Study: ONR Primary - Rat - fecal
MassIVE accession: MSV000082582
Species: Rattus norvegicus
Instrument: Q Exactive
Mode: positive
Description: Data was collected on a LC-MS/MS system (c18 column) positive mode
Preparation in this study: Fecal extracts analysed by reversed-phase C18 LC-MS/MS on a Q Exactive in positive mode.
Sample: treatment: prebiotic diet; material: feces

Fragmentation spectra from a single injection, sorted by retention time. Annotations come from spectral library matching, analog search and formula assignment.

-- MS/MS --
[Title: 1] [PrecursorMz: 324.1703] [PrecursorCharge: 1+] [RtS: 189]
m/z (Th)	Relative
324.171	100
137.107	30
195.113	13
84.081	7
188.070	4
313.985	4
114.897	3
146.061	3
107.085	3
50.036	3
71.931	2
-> Ion formula C19H22N3O2+; adduct and structure open.

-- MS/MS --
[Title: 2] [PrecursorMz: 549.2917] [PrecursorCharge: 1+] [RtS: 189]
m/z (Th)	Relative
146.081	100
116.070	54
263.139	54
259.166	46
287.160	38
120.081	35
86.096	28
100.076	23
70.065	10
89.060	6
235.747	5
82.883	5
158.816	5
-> Main product ions: 263.139 C14H19N2O3+, 259.166 C12H23N2O4+, 146.081 C6H12NO3+, 116.070 C5H10NO2+. Ion formula C27H41N4O8+; adduct and structure open. Class: Carboxylic acids and derivatives.

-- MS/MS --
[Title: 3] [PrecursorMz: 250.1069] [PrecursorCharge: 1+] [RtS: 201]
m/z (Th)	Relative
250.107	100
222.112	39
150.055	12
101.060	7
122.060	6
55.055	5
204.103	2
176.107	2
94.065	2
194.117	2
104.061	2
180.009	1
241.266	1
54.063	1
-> Assigned ions: 222.112 C12H16NO3+, 150.055 C8H8NO2+, 101.060 C5H9O2+. Ion formula C13H16NO4+; adduct and structure open.

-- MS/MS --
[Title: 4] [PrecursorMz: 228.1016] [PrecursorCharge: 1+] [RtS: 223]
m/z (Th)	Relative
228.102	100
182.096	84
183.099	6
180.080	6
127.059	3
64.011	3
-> Fragment formulas: 182.096 C13H12N+, 180.080 C13H10N+. Ion formula C14H14NO2+; adduct and structure open.

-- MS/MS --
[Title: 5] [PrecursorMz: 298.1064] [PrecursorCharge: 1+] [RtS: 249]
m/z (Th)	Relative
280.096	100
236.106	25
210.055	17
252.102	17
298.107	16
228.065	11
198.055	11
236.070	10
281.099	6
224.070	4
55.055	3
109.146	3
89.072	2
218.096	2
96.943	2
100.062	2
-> Ion C17H16NO4+, likely [M+H]+ of C17H15NO4; structure open. Class: Isoquinolines and derivatives.
Ranked candidates for C17H15NO4 [M+H]+: O=C(O)CCCCN1C(=O)c2cccc3cccc(c23)C1=O (in silico) (0.20); something else (0.80)

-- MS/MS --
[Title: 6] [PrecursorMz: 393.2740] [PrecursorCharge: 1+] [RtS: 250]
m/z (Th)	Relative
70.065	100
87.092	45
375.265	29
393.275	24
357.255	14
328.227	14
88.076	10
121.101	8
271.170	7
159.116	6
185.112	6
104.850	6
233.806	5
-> Fragments: 87.092 C4H11N2+, 70.065 C4H8N+. Ion C22H37N2O4+, likely [M+H]+ of C22H36N2O4; structure open.

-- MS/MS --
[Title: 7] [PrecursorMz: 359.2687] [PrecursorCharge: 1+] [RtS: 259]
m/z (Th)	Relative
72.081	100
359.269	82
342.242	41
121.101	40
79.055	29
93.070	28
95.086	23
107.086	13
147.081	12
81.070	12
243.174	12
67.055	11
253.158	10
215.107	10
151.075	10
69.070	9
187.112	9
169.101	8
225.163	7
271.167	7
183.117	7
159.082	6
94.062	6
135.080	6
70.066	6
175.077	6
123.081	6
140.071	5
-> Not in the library, but it fragments like FA 11:1 amide of putrescine offset by +104.0262 = +C7H4O. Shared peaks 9, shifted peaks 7. Ion C22H35N2O2+, neutral C22H34N2O2. The scaffold is a hypothesis.

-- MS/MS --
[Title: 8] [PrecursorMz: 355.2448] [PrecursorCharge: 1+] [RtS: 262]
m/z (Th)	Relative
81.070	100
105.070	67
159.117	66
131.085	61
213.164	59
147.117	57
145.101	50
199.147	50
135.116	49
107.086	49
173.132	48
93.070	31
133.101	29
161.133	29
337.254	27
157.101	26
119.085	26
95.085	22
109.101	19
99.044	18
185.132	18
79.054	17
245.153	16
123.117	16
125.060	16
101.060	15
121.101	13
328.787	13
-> C20H34O5, [M+H]+: CC1CCC2(CO)C(C(=O)O)=CCCC2C1(C)CCC(CO)CCO or an isomer (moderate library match).
